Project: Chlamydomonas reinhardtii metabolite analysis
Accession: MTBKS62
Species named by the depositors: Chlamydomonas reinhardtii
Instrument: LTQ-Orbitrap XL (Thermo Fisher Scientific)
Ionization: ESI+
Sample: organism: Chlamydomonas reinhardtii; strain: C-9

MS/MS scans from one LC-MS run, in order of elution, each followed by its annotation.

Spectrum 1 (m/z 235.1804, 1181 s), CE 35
**dominant (33-100%)** 86.0964 [C5H12N+]
**minor (0-8%)** 217.0820
ID: Likely formula C14H22N2O ([M+H]+, ion C14H23N2O+). (p = 0.92)

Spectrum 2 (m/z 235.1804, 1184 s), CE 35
**dominant (33-100%)** 86.0964 [C5H12N+]
**minor (0-8%)** 217.0821
ID: Likely formula C14H22N2O ([M+H]+, ion C14H23N2O+). (p = 0.92)

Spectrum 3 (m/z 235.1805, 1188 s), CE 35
**dominant (33-100%)** 86.0964 [C5H12N+]
**minor (0-8%)** 217.0818
ID: Likely formula C14H22N2O ([M+H]+, ion C14H23N2O+). (p = 0.92)

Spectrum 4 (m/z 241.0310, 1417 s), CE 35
**dominant (33-100%)** 151.9835 [C3H6NO2S2+] 153.9991 [C3H8NO2S2+] 177.9992 [C5H8NO2S2+] 195.0258 [C5H11N2O2S2+]
**intermediate (8-33%)** 122.0271 [C3H8NO2S+]
**minor (0-8%)** 74.0237 [C2H4NO2+] 90.0550 120.0114 [C3H6NO2S+] 136.9726 [C3H5O2S2+] 205.9939 [C6H8NO3S2+] 223.0208 [C6H11N2O3S2+] 224.0046 [C6H10NO4S2+]
ID: [M+H]+, C6H12N2O4S2, NC(CSSCC(N)C(=O)O)C(=O)O, Cystine [level 2]

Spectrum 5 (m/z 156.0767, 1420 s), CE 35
**dominant (33-100%)** 110.0713 [C5H8N3+ histidine immonium]
**minor (0-8%)** 95.0605 156.0769 [precursor]
ID: Best structure, with high confidence: histidine, NC(Cc1c[nH]cn1)C(=O)O (C6H9N3O2, [M+H]+). Likely class: Carboxylic acids and derivatives. (p = 0.92).
Structure candidates for C6H9N3O2 [M+H]+, most likely first: histidine, NC(Cc1c[nH]cn1)C(=O)O (92%) | something else (8%)

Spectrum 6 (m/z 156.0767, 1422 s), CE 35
**dominant (33-100%)** 110.0713 [C5H8N3+ histidine immonium]
**intermediate (8-33%)** 156.0769 [precursor]
**minor (0-8%)** 95.0605
ID: Best structure, with high confidence: histidine, NC(Cc1c[nH]cn1)C(=O)O (C6H9N3O2, [M+H]+). Likely class: Carboxylic acids and derivatives. (p = 0.92).
Structure candidates for C6H9N3O2 [M+H]+, most likely first: histidine, NC(Cc1c[nH]cn1)C(=O)O (92%) | something else (8%)

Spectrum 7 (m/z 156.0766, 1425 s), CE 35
**dominant (33-100%)** 110.0710 [C5H8N3+ histidine immonium]
**minor (0-8%)** 95.0602 156.0765 [precursor]
ID: Best structure, with high confidence: histidine, NC(Cc1c[nH]cn1)C(=O)O (C6H9N3O2, [M+H]+). Likely class: Carboxylic acids and derivatives. (p = 0.92).
Structure candidates for C6H9N3O2 [M+H]+, most likely first: histidine, NC(Cc1c[nH]cn1)C(=O)O (92%) | something else (8%)

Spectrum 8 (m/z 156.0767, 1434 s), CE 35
**dominant (33-100%)** 110.0712 [C5H8N3+ histidine immonium]
**intermediate (8-33%)** 156.0767 [precursor]
**minor (0-8%)** 95.0604
ID: Best structure, with high confidence: histidine, NC(Cc1c[nH]cn1)C(=O)O (C6H9N3O2, [M+H]+). (p = 0.92).
Structure candidates for C6H9N3O2 [M+H]+, most likely first: histidine, NC(Cc1c[nH]cn1)C(=O)O (92%) | something else (8%)

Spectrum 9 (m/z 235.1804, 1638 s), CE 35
**dominant (33-100%)** 86.0964 [C5H12N+]
**minor (0-8%)** 127.0326
ID: Likely formula C14H22N2O ([M+H]+, ion C14H23N2O+). (p = 0.92)

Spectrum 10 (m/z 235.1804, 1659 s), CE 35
**dominant (33-100%)** 86.0964 [C5H12N+]
**minor (0-8%)** 127.0326
ID: Likely formula C14H22N2O ([M+H]+, ion C14H23N2O+). (p = 0.92)

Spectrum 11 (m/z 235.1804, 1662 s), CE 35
**dominant (33-100%)** 86.0964 [C5H12N+]
**minor (0-8%)** 127.0325 129.1022
ID: Likely formula C14H22N2O ([M+H]+, ion C14H23N2O+). (p = 0.92)

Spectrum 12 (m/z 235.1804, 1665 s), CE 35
**dominant (33-100%)** 86.0964 [C5H12N+]
**minor (0-8%)** 127.0325 129.1023 216.1343
ID: Likely formula C14H22N2O ([M+H]+, ion C14H23N2O+). (p = 0.99)

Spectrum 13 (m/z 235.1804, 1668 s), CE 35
**dominant (33-100%)** 86.0964 [C5H12N+]
**minor (0-8%)** 127.0326 129.1023 216.1344
ID: Likely formula C14H22N2O ([M+H]+, ion C14H23N2O+). (p = 0.99)

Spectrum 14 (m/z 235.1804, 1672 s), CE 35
**dominant (33-100%)** 86.0964 [C5H12N+]
**minor (0-8%)** 129.1023 216.1345
ID: Likely formula C14H22N2O ([M+H]+, ion C14H23N2O+). (p = 0.99)

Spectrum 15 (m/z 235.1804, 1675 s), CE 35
**dominant (33-100%)** 86.0964 [C5H12N+]
**minor (0-8%)** 129.1023 [C6H13N2O+] 216.1343 217.1184
ID: Likely formula C14H22N2O ([M+H]+, ion C14H23N2O+). (p = 0.99)

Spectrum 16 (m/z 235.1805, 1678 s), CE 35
**dominant (33-100%)** 86.0964 [C5H12N+]
**minor (0-8%)** 129.1023 [C6H13N2O+] 216.1344 217.1180
ID: Likely formula C14H22N2O ([M+H]+, ion C14H23N2O+). (p = 0.99)

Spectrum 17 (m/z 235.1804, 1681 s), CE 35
**dominant (33-100%)** 86.0964 [C5H12N+]
**minor (0-8%)** 129.1024 216.1345 217.1180
ID: Likely formula C14H22N2O ([M+H]+, ion C14H23N2O+). (p = 0.99)

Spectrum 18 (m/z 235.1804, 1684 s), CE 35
**dominant (33-100%)** 86.0964 [C5H12N+]
**minor (0-8%)** 129.1023 216.1344
ID: Likely formula C14H22N2O ([M+H]+, ion C14H23N2O+). (p = 0.92)

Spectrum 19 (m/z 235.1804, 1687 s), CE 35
**dominant (33-100%)** 86.0964 [C5H12N+]
**minor (0-8%)** 129.1023 193.9297 216.1341
ID: Likely formula C14H22N2O ([M+H]+, ion C14H23N2O+). (p = 0.99)

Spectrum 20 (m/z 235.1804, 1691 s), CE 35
**dominant (33-100%)** 86.0964 [C5H12N+]
**minor (0-8%)** 129.1022
ID: Likely formula C14H22N2O ([M+H]+, ion C14H23N2O+). (p = 0.99)

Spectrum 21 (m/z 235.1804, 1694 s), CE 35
**dominant (33-100%)** 86.0964 [C5H12N+]
**minor (0-8%)** 193.9293
ID: Likely formula C14H22N2O ([M+H]+, ion C14H23N2O+). (p = 0.92)

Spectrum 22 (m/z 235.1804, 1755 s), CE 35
**dominant (33-100%)** 86.0964 [C5H12N+]
**minor (0-8%)** 193.9294
ID: Likely formula C14H22N2O ([M+H]+, ion C14H23N2O+). (p = 0.92)

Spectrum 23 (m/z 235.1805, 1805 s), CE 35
**dominant (33-100%)** 86.0964 [C5H12N+]
**minor (0-8%)** 193.9297
ID: Likely formula C14H22N2O ([M+H]+, ion C14H23N2O+). (p = 0.92)

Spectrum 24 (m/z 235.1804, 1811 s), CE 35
**dominant (33-100%)** 86.0964 [C5H12N+]
**minor (0-8%)** 193.9297
ID: Likely formula C14H22N2O ([M+H]+, ion C14H23N2O+). (p = 0.92)

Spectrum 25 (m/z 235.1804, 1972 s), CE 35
**dominant (33-100%)** 86.0964 [C5H12N+]
**minor (0-8%)** 193.9294
ID: Likely formula C14H22N2O ([M+H]+, ion C14H23N2O+). (p = 0.92)

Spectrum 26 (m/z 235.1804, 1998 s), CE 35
**dominant (33-100%)** 86.0964 [C5H12N+]
**minor (0-8%)** 193.9297
ID: Likely formula C14H22N2O ([M+H]+, ion C14H23N2O+). (p = 0.92)

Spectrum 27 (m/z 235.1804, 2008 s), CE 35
**dominant (33-100%)** 86.0964 [C5H12N+]
**minor (0-8%)** 193.9296
ID: Likely formula C14H22N2O ([M+H]+, ion C14H23N2O+). (p = 0.92)

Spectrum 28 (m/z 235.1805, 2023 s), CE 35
**dominant (33-100%)** 86.0964 [C5H12N+]
**minor (0-8%)** 193.9739
ID: Likely formula C14H22N2O ([M+H]+, ion C14H23N2O+). (p = 0.92)

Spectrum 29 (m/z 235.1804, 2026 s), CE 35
**dominant (33-100%)** 86.0964 [C5H12N+]
**minor (0-8%)** 193.9739
ID: Likely formula C14H22N2O ([M+H]+, ion C14H23N2O+). (p = 0.92)

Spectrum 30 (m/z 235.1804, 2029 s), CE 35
**dominant (33-100%)** 86.0964 [C5H12N+]
**minor (0-8%)** 193.9736
ID: Likely formula C14H22N2O ([M+H]+, ion C14H23N2O+). (p = 0.92)

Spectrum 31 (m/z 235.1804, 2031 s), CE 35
**dominant (33-100%)** 86.0964 [C5H12N+]
**minor (0-8%)** 193.9739
ID: Likely formula C14H22N2O ([M+H]+, ion C14H23N2O+). (p = 0.92)

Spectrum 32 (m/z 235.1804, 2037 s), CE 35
**dominant (33-100%)** 86.0964 [C5H12N+]
**minor (0-8%)** 193.9738
ID: Likely formula C14H22N2O ([M+H]+, ion C14H23N2O+). (p = 0.92)

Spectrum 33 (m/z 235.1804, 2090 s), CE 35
**dominant (33-100%)** 86.0964 [C5H12N+]
**minor (0-8%)** 193.9295
ID: Likely formula C14H22N2O ([M+H]+, ion C14H23N2O+). (p = 0.92)
